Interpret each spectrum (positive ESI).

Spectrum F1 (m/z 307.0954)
[130.049   1.00 "C5H8NO3+ (C6H11NO3S lost)"; 84.045   0.46 "C4H6NO+"; 154.049   0.34 "C7H8NO3+ (C4H11NO3S lost)"; 171.076   0.19 "C7H11N2O3+ (C4H8O3S lost)"; 217.081   0.13 "C8H13N2O5+ (C3H6OS lost)"; 88.040   0.12 "C3H6NO2+"; 200.055   0.07 "C8H10NO5+ (C3H9NOS lost)"; 153.065   0.05 "C7H9N2O2+ (C4H10O4S lost)"; 125.069   0.05; 131.053   0.04]
Composition C11H19N2O6S+; not identified further. Elutes at 0.3 min.
Possible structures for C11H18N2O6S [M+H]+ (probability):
  26% Glutamyl-S-(C3H5)-Cysteine sulfoxide, CC=C[S+]([O-])CC(NC(=O)CCC(N)C(=O)O)C(=O)O
  74% other

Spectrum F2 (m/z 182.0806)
[91.054   1.00 "C7H7+ benzyl/tropylium"; 136.075   0.84 "C8H10NO+ tyrosine immonium"; 119.048   0.63 "C8H7O+ (CH5NO2 lost)"; 123.044   0.60 "C7H7O2+ (C2H5NO lost)"; 95.049   0.43 "C6H7O+ from *c1ccc(O)cc1"; 107.048   0.21 "C7H7O+ hydroxybenzyl"; 118.064   0.10 "C8H8N+ (CH2O2 + H2O lost)"; 147.043   0.09 "C9H7O2+ (H2O + NH3 lost)"; 92.058   0.08; 109.064   0.06 "C7H9O+ from *Cc1ccc(O)cc1"; 137.078   0.05; 124.048   0.05; 120.053   0.04]
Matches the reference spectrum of Tyrosine. Formula C9H11NO3, ion [M+H]+, structure NC(Cc1ccc(O)cc1)C(=O)O. Elutes at 0.3 min.

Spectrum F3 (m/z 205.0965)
[118.065   1.00 "C8H8N+ from *c1c[nH]c2ccccc12"; 146.059   0.86 "C9H8NO+ (C2H5NO lost)"; 143.072   0.47 "C10H9N+•"; 144.079   0.45 "C10H10N+ (CH3NO2 lost)"; 132.080   0.29 "C9H10N+ from *Cc1c[nH]c2ccccc12"; 142.064   0.23 "C10H8N+ (CH5NO2 lost)"; 115.054   0.21 "C9H7+ (C2H6N2O2 lost)"; 130.065   0.19 "C9H8N+ indolylmethyl (quinolinium)"; 170.060   0.18 "C11H8NO+ (H2O + NH3 lost)"; 159.091   0.14 "C10H11N2+ tryptophan immonium"; 188.070   0.14 "C11H10NO2+ (NH3 lost)"; 117.058   0.10; 119.068   0.08; 147.063   0.08]
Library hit: Tryptophan; C11H12N2O2; [M+H]+; NC(Cc1c[nH]c2ccccc12)C(=O)O. Elutes at 1.0 min.

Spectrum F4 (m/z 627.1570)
[303.049   1.00 "C15H11O7+"; 304.054   0.16; 465.103   0.11 "C21H21O12+ (C6H10O5 lost)"; 624.032   0.07]
Composition C27H31O17+; not identified further. Elutes at 3.5 min.
Possible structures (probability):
  18% Delphinidin 3,5-diglucoside, OCC1OC(Oc2cc3c(OC4OC(CO)C(O)C(O)C4O)cc(O)cc3[o+]c2-c2cc(O)c(O)c(O)c2)C(O)C(O)C1O as [M]+
  8% q-Gal-glu, O=c1c(OC2OC(CO)C(O)C(O)C2O)c(-c2ccc(O)c(O)c2)oc2cc(OC3OC(CO)C(O)C(O)C3O)cc(O)c12 as [M+H]+
  74% other

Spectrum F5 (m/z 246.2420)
[246.242   1.00 "C14H32NO2+ precursor"; 228.232   0.27 "C14H30NO+ (H2O lost)"; 88.075   0.11; 106.086   0.10; 102.091   0.09; 202.216   0.05 "C12H28NO+ (C2H4O lost)"; 229.235   0.03; 184.204   0.03 "C12H26N+ (C2H6O2 lost)"]
Composition C14H32NO2+; not identified further. Elutes at 5.0 min.

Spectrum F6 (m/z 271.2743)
[256.263   1.00; 240.232   0.48 "C15H30NO+ (CH5N lost)"; 106.084   0.25; 230.247   0.19 "C14H32NO+ (C2H3N lost)"; 88.075   0.18 "C4H10NO+ (C12H25N lost)"; 102.092   0.13; 241.235   0.10; 70.065   0.09 "C4H8N+"; 254.245   0.06 "C16H32NO+ (NH3 lost)"]
Level 4: C16H34N2O | [M+H]+. Elutes at 5.7 min.

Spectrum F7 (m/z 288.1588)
[135.044   1.00 "C8H7O2+ methylenedioxybenzyl or methoxybenzoyl"; 288.159   0.29 "C17H22NO3+ precursor"; 138.090   0.26 "C8H12NO+ from *C=CC(=O)N1CCCCC1"; 136.045   0.09; 139.094   0.04]
C17H21NO3, seen as [M+H]+. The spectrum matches Piperanine, O=C(C=CCCc1ccc2c(c1)OCO2)N1CCCCC1 (MSI level 2). Elutes at 6.0 min.

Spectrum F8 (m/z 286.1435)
[201.054   1.00 "C12H9O3+ from *C(=O)C=CC=Cc1ccc2c(c1)OCO2"; 135.043   0.32 "C8H7O2+ (C9H13NO lost)"; 143.049   0.26 "C10H7O+ (C7H13NO2 lost)"; 115.054   0.21 "C9H7+ (C8H13NO3 lost)"; 171.043   0.20 "C11H7O2+ (C6H13NO lost)"; 286.144   0.14 "C17H20NO3+ precursor"; 202.058   0.11; 173.059   0.09 "C11H9O2+ from *C=CC=Cc1ccc2c(c1)OCO2"; 159.044   0.05 "C10H7O2+ (C7H13NO lost)"]
Putatively Piperine (C17H19NO3, [M+H]+): O=C(C=CC=Cc1ccc2c(c1)OCO2)N1CCCCC1 A positional isomer or stereoisomer could give the same spectrum. Elutes at 6.0 min.

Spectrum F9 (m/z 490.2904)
[431.217   1.00 "C19H37NaO7P+ (C3H9N lost)"; 285.243   0.44 "C17H33O3+"; 432.219   0.30; 104.107   0.27 "C5H14NO+"; 146.980   0.20; 286.244   0.08; 184.074   0.06; 86.095   0.05 "C5H12N+"; 164.992   0.05; 147.983   0.04]
[M+Na]+ of C22H46NO7P. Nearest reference: LPC 14:0; the fit is partial. Elutes at 6.4 min.

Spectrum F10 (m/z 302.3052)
[302.305   1.00 "C18H40NO2+ precursor"; 284.295   0.18 "C18H38NO+ (H2O lost)"; 106.085   0.10 "C4H12NO2+ (C14H28 lost)"; 88.075   0.08 "C4H10NO+"; 258.280   0.04; 269.263   0.03]
Ion C18H40NO2+, likely [M+H]+ of C18H39NO2; structure open. Elutes at 6.4 min.
Possible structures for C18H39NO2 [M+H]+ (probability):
  35% 2,2'-(Tetradecylimino)diethanol, CCCCCCCCCCCCCCN(CCO)CCO
  65% other

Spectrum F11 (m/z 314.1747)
[131.049   1.00 "C9H7O+ (C10H17NO2 lost)"; 268.263   0.87; 138.091   0.26 "C8H12NO+ (C11H12O2 lost)"; 161.059   0.25 "C10H9O2+ (C9H15NO lost)"; 103.054   0.21 "C8H7+"; 269.265   0.16; 132.053   0.11; 152.106   0.04 "C9H14NO+ (C10H10O2 lost)"; 153.115   0.04; 86.097   0.04]
Composition C19H24NO3+; not identified further. Elutes at 6.5 min.

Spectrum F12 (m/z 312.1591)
[169.064   1.00 "C12H9O+ (C7H13NO2 lost)"; 141.069   0.75 "C11H9+ (C8H13NO3 lost)"; 227.069   0.40 "C14H11O3+ (C5H11N lost)"; 197.058   0.26 "C13H9O2+ (C6H13NO lost)"; 199.074   0.22 "C13H11O2+ (C6H11NO lost)"; 131.049   0.21 "C9H7O+ (C10H15NO2 lost)"; 268.264   0.14; 170.068   0.14; 161.058   0.10 "C10H9O2+ (C9H13NO lost)"; 142.073   0.09; 138.091   0.06 "C8H12NO+ (C11H10O2 lost)"; 159.042   0.05; 149.059   0.05 "C9H9O2+ (C10H13NO lost)"; 103.054   0.04 "C8H7+"]
Composition C19H22NO3+; not identified further. Elutes at 6.5 min.

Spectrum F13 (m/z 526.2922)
[481.234   1.00 "C25H38O7P+ (C2H7N lost)"; 385.275   0.65; 482.236   0.33; 386.275   0.23; 354.279   0.17 "C24H36NO+ (C3H9O6P lost)"; 463.222   0.16 "C25H36O6P+ (C2H9NO lost)"; 195.001   0.11; 120.965   0.09; 524.276   0.08; 119.083   0.07; 401.266   0.07; 361.273   0.06 "C23H37O3+ (C4H8NO4P lost)"; 133.100   0.06 "C10H13+"; 98.983   0.06 "H4O4P+"]
Lipid: LPE 22:6 (C27H44NO7P, [M+H]+). Elutes at 6.8 min.

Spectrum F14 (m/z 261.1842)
[161.095   1.00 "C11H13O+ (C6H12O lost)"; 175.111   0.16 "C12H15O+ (C5H10O lost)"; 133.099   0.15; 105.069   0.13 "C8H9+ (C9H16O2 lost)"; 162.099   0.10; 107.084   0.09 "C8H11+ (C9H14O2 lost)"; 146.073   0.08; 160.088   0.06; 231.174   0.06 "C16H23O+ (CH2O lost)"; 91.054   0.05 "C7H7+ (C10H18O2 lost)"; 147.082   0.05; 133.063   0.05; 119.084   0.04 "C9H11+ (C8H14O2 lost)"; 147.115   0.04]
Composition C17H25O2+; not identified further. Elutes at 6.9 min.

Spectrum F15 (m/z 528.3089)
[387.290   1.00 "C25H39O3+ (C2H8NO4P lost)"; 388.293   0.29; 356.294   0.24 "C24H38NO+ (C3H9O6P lost)"; 357.298   0.09; 131.085   0.09 "C10H11+"; 147.115   0.09; 145.102   0.08; 173.019   0.08; 119.085   0.07 "C9H11+"; 133.101   0.07 "C10H13+"; 389.294   0.06; 121.100   0.05 "C9H13+"; 95.086   0.05 "C7H11+"; 98.985   0.05 "H4O4P+"]
Lipid: LPE 22:5 (C27H46NO7P, [M+H]+). Double-bond position and branching are not determined. Elutes at 6.9 min.

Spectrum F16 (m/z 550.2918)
[507.248   1.00 "C25H41NaO7P+ (C2H5N lost)"; 184.073   0.55; 508.250   0.37; 185.077   0.16; 195.002   0.16 "C3H9NaO6P+"; 489.239   0.15 "C25H39NaO6P+ (C2H7NO lost)"; 387.288   0.15 "C25H39O3+ (C2H7NNaO4P lost)"; 550.293   0.12 "C27H46NNaO7P+ precursor"; 427.280   0.09; 509.259   0.09 "C25H43NaO7P+ (C2H3N lost)"; 409.273   0.08; 505.218   0.07; 490.242   0.06; 176.989   0.05]
Composition C27H46NNaO7P+; not identified further. Elutes at 6.9 min.

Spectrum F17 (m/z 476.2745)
[433.234   1.00 "C19H39NaO7P+ (C2H5N lost)"; 313.272   0.40 "C19H37O3+ (C2H7NNaO4P lost)"; 434.236   0.19; 314.279   0.09; 353.264   0.09 "C19H38NaO4+ (C2H6NO3P lost)"; 195.006   0.09; 415.221   0.08 "C19H37NaO6P+ (C2H7NO lost)"; 476.277   0.06 "C21H44NNaO7P+ precursor"; 120.966   0.05]
LPE 16:0, C21H44NO7P, [M+Na]+ (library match). The spectrum gives chain length, not branching or attachment site. Elutes at 7.0 min.

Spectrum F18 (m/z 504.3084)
[363.289   1.00 "C23H39O3+ (C2H8NO4P lost)"; 364.291   0.23; 332.293   0.22 "C22H38NO+ (C3H9O6P lost)"; 311.201   0.16; 184.073   0.12 "C5H15NO4P+"; 289.247   0.07; 173.019   0.06; 367.268   0.06; 339.295   0.06; 333.297   0.05; 216.062   0.05 "C5H15NO6P+"; 93.073   0.05; 312.204   0.05]
Composition C25H47NO7P+; not identified further. Likely class: Glycerophospholipids. Elutes at 7.0 min.

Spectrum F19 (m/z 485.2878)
[313.275   1.00 "C19H37O3+ (C3H9O6P lost)"; 314.278   0.28; 155.010   0.12 "C3H8O5P+"; 98.984   0.09; 173.022   0.04]
Lipid LPG 16:0 (C22H45O9P, [M+H]+), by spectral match. Branching and the place of the chain on the backbone are not determined. Elutes at 7.1 min.

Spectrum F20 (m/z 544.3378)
[485.264   1.00 "C23H43NaO7P+ (C3H9N lost)"; 104.107   0.30 "C5H14NO+"; 486.267   0.25; 184.072   0.19; 544.337   0.17; 146.981   0.16 "C2H5NaO4P+"; 339.288   0.14 "C21H39O3+"; 504.344   0.05 "C26H51NO6P+ (HNaO lost)"; 487.269   0.05; 340.294   0.04; 541.333   0.04]
Ion C26H52NNaO7P+, likely [M+Na]+ of C26H52NO7P; structure open. Likely class: Glycerophospholipids. Elutes at 7.2 min.

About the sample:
Source given for the study: food metagenome
Instrument: maXis
Study design: Untargeted metabolomics of food samples from an Amazonian community along an urbanization gradient, compared with foods from a New York setting. Foods were extracted in ethanol and profiled by LC-MS/MS; no intervention design.
Preparation in this study: Ethanol extraction; C18 reversed-phase UHPLC; Bruker maXis Impact QTOF, positive polarity, LC-MS and LC-MS/MS.
Run details: food: Chicken soup; setting: New York food; method: C18 RP-UHPLC, maXis Impact, positive mode; material: food; extract: ethanol
Study: UrbanizationGradient Foods
